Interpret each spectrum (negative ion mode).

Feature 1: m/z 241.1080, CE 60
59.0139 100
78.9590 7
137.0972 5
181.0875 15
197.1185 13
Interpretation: Ion formula C12H17O5-; adduct and structure open. (p = 1.00). RT = 377 s.
Peaks: 197.1185: C11H17O3- (CO2 lost); 181.0875: C10H13O3- (C2H4O2 lost); 137.0972: C9H13O-; 59.0139: C2H3O2-

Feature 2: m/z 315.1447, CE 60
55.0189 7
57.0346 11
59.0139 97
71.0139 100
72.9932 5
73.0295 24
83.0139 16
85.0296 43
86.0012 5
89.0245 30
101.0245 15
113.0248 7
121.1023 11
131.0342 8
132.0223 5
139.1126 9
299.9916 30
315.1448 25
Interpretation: C15H23O7-; most likely C15H24O7 as [M-H]-. No structure assigned. (p = 0.99). RT = 380 s.
Peaks: 315.1448: C15H23O7- (precursor); 139.1126: C9H15O-; 131.0342: C5H7O4-; 121.1023: C9H13-; 113.0248: C5H5O3-; 101.0245: C4H5O3-; 89.0245: C3H5O3-; 85.0296: C4H5O2-; 83.0139: C4H3O2-; 73.0295: C3H5O2-; 72.9932: C2HO3-; 71.0139: C3H3O2-; 59.0139: C2H3O2-; 57.0346: C3H5O-; 55.0189: C3H3O-

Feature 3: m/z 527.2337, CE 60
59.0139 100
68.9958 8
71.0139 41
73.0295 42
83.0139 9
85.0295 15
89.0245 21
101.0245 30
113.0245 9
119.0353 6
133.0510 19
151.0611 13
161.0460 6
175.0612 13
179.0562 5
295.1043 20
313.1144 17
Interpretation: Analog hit: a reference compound | CC12CCC(C(OC3OC(COC4OCC(O)(CO)C4O)C(O)C(O)C3O)C1)C(C)(C)O2 | [M+HCOO]- | delta +18.0106 | +H2O. (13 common, 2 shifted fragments) Ion formula C22H39O14-. The link is tentative. RT = 380 s.
Peaks: 179.0562: C6H11O6-; 161.0460: C6H9O5-; 133.0510: C5H9O4-; 119.0353: C4H7O4-; 113.0245: C5H5O3-; 101.0245: C4H5O3-; 89.0245: C3H5O3-; 85.0295: C4H5O2-; 83.0139: C4H3O2-; 73.0295: C3H5O2-; 71.0139: C3H3O2-; 59.0139: C2H3O2-

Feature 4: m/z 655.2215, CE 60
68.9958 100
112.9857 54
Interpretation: Ion formula C28H40NaO16-; adduct and structure open. Another ion of the same compound would help confirm this. (p = 0.98). RT = 381 s.
Peaks: 112.9857: C2H2NaO4-; 68.9958: CH2NaO2-

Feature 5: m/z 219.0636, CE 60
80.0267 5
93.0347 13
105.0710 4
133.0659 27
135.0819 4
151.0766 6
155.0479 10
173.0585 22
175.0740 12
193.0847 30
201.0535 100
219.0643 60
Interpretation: Ion formula C10H12NaO4-; adduct and structure open. Another ion of the same compound would help confirm this. (p = 0.98). RT = 382 s.
Peaks: 219.0643: C10H12NaO4- (precursor); 201.0535: C10H10NaO3- (H2O lost); 175.0740: C9H12NaO2- (CO2 lost); 173.0585: C9H10NaO2- (CH2O2 lost); 155.0479: C9H8NaO- (CH2O2 + H2O lost); 151.0766: C9H11O2- (CHNaO2 lost); 135.0819: C9H11O- (CHNaO3 lost); 133.0659: C9H9O- (CH3NaO3 lost); 105.0710: C8H9-; 93.0347: C6H5O-

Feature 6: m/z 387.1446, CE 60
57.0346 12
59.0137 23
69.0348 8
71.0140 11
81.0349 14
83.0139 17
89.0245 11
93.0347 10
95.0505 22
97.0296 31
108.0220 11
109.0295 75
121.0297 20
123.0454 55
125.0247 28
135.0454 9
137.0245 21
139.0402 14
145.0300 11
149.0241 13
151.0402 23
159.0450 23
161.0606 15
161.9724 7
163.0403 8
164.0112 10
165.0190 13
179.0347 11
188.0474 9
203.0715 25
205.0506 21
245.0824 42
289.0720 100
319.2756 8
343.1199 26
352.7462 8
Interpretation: C21H23O7-; most likely C21H24O7 as [M-H]-. No structure assigned. Class: Flavonoids. (p = 0.97). RT = 382 s.
Peaks: 343.1199: C19H19O6- (C2H4O lost); 289.0720: C15H13O6- (C6H10O lost); 245.0824: C14H13O4-; 205.0506: C11H9O4-; 203.0715: C12H11O3-; 179.0347: C9H7O4-; 165.0190: C8H5O4-; 163.0403: C9H7O3-; 161.0606: C10H9O2-; 159.0450: C10H7O2-; 151.0402: C8H7O3-; 149.0241: C8H5O3-; 145.0300: C9H5O2-; 139.0402: C7H7O3-; 137.0245: C7H5O3-; 135.0454: C8H7O2-; 125.0247: C6H5O3-; 123.0454: C7H7O2-; 121.0297: C7H5O2-; 109.0295: C6H5O2-; 108.0220: C6H4O2-•; 97.0296: C5H5O2-; 95.0505: C6H7O-; 93.0347: C6H5O-; 89.0245: C3H5O3-; 83.0139: C4H3O2-; 81.0349: C5H5O-; 71.0140: C3H3O2-; 69.0348: C4H5O-; 59.0137: C2H3O2-; 57.0346: C3H5O-

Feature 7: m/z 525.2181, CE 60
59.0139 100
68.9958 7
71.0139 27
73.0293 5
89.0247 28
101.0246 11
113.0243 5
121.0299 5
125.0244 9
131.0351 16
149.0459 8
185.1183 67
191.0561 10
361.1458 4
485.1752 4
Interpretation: Ion formula C22H37O14-; adduct and structure open. (p = 1.00). RT = 383 s.
Peaks: 191.0561: C7H11O6-; 185.1183: C10H17O3-; 149.0459: C5H9O5-; 131.0351: C5H7O4-; 125.0244: C6H5O3-; 121.0299: C7H5O2-; 113.0243: C5H5O3-; 101.0246: C4H5O3-; 89.0247: C3H5O3-; 73.0293: C3H5O2-; 71.0139: C3H3O2-; 59.0139: C2H3O2-

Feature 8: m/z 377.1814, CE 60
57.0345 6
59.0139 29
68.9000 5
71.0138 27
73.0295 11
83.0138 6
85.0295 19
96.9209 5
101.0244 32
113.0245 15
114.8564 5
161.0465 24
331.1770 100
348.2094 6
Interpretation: Ion formula C17H29O9-; adduct and structure open. Class: Prenol lipids. (p = 1.00). RT = 384 s.
Peaks: 331.1770: C16H27O7- (CH2O2 lost); 161.0465: C6H9O5-; 113.0245: C5H5O3-; 101.0244: C4H5O3-; 85.0295: C4H5O2-; 83.0138: C4H3O2-; 73.0295: C3H5O2-; 71.0138: C3H3O2-; 59.0139: C2H3O2-; 57.0345: C3H5O-

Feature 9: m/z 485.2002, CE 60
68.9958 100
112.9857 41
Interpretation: Ion formula C21H34NaO11-; adduct and structure open. Another ion of the same compound would help confirm this. (p = 0.95). RT = 386 s.
Peaks: 112.9857: C2H2NaO4-; 68.9958: CH2NaO2-

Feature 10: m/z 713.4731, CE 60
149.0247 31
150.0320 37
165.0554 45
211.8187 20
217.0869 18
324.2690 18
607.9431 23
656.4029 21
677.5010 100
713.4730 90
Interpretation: No annotation. RT = 386 s

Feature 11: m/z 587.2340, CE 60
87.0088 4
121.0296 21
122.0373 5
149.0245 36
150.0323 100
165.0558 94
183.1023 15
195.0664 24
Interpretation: Ion formula C27H39O14-; adduct and structure open. (p = 1.00). RT = 387 s.
Peaks: 195.0664: C10H11O4-; 183.1023: C10H15O3-; 165.0558: C9H9O3-; 150.0323: C8H6O3-•; 149.0245: C8H5O3-; 121.0296: C7H5O2-; 87.0088: C3H3O3-

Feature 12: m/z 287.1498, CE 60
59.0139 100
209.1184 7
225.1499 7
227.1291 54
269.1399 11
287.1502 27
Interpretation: Ion formula C14H23O6-; adduct and structure open. (p = 1.00). RT = 387 s.
Peaks: 287.1502: C14H23O6- (precursor); 269.1399: C14H21O5- (H2O lost); 227.1291: C12H19O4- (C2H4O2 lost); 225.1499: C13H21O3- (CH2O3 lost); 209.1184: C12H17O3- (C2H6O3 lost); 59.0139: C2H3O2-

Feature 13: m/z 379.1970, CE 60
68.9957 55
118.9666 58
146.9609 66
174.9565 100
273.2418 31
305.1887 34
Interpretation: Unknown. RT = 389 s

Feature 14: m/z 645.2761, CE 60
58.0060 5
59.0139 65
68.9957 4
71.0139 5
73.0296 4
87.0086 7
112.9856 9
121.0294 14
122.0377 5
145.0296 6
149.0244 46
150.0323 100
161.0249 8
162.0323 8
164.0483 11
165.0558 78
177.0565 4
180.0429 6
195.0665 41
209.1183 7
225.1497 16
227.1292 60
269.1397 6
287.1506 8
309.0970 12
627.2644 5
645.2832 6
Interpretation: C30H45O15-; most likely C30H46O15 as [M-H]-. No structure assigned. (p = 0.93). RT = 390 s.
Peaks: 645.2832: C30H45O15- (precursor); 627.2644: C30H43O14- (H2O lost); 287.1506: C14H23O6-; 269.1397: C14H21O5-; 227.1292: C12H19O4-; 225.1497: C13H21O3-; 209.1183: C12H17O3-; 195.0665: C10H11O4-; 177.0565: C10H9O3-; 165.0558: C9H9O3-; 164.0483: C9H8O3-•; 161.0249: C9H5O3-; 150.0323: C8H6O3-•; 149.0244: C8H5O3-; 145.0296: C9H5O2-; 121.0294: C7H5O2-; 87.0086: C3H3O3-; 73.0296: C3H5O2-; 71.0139: C3H3O2-; 59.0139: C2H3O2-

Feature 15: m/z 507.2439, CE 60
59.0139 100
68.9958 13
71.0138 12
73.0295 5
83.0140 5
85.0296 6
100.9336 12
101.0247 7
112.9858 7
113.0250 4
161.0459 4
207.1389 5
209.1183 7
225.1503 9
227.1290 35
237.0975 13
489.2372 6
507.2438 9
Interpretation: Ion formula C23H39O12-; adduct and structure open. (p = 0.98). RT = 390 s.
Peaks: 507.2438: C23H39O12- (precursor); 237.0975: C9H17O7-; 227.1290: C12H19O4-; 225.1503: C13H21O3-; 209.1183: C12H17O3-; 207.1389: C13H19O2-; 161.0459: C6H9O5-; 113.0250: C5H5O3-; 101.0247: C4H5O3-; 85.0296: C4H5O2-; 83.0140: C4H3O2-; 73.0295: C3H5O2-; 71.0138: C3H3O2-; 59.0139: C2H3O2-

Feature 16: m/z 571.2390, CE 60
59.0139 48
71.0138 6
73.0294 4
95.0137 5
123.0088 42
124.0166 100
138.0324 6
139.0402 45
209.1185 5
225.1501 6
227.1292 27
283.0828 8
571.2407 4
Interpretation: C27H39O13-; most likely C27H40O13 as [M-H]-. No structure assigned. (p = 0.98). RT = 391 s.
Peaks: 571.2407: C27H39O13- (precursor); 283.0828: C13H15O7-; 227.1292: C12H19O4-; 225.1501: C13H21O3-; 209.1185: C12H17O3-; 139.0402: C7H7O3-; 124.0166: C6H4O3-•; 95.0137: C5H3O2-; 73.0294: C3H5O2-; 71.0138: C3H3O2-; 59.0139: C2H3O2-

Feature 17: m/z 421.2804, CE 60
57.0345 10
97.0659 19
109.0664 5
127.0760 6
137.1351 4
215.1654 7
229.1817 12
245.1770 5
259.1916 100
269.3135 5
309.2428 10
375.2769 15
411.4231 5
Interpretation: Ion formula C21H41O8-; adduct and structure open. Class: Prenol lipids. (p = 0.99). RT = 391 s.
Peaks: 309.2428: C19H33O3-; 259.1916: C14H27O4-; 229.1817: C13H25O3-; 215.1654: C12H23O3-; 127.0760: C7H11O2-; 109.0664: C7H9O-; 97.0659: C6H9O-; 57.0345: C3H5O-

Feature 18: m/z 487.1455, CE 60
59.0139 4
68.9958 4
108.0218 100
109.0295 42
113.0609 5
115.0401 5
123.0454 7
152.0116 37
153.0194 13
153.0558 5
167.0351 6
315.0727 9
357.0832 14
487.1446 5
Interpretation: C21H27O13-; most likely C21H28O13 as [M-H]-. No structure assigned. (p = 0.97). RT = 392 s.
Peaks: 487.1446: C21H27O13- (precursor); 357.0832: C15H17O10-; 315.0727: C13H15O9-; 167.0351: C8H7O4-; 153.0558: C8H9O3-; 153.0194: C7H5O4-; 152.0116: C7H4O4-•; 123.0454: C7H7O2-; 115.0401: C5H7O3-; 113.0609: C6H9O2-; 109.0295: C6H5O2-; 108.0218: C6H4O2-•; 59.0139: C2H3O2-

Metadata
Mass spectrometer: Thermo Q Exactive Orbitrap
Method: negative mode
Run type: pooled QC
Run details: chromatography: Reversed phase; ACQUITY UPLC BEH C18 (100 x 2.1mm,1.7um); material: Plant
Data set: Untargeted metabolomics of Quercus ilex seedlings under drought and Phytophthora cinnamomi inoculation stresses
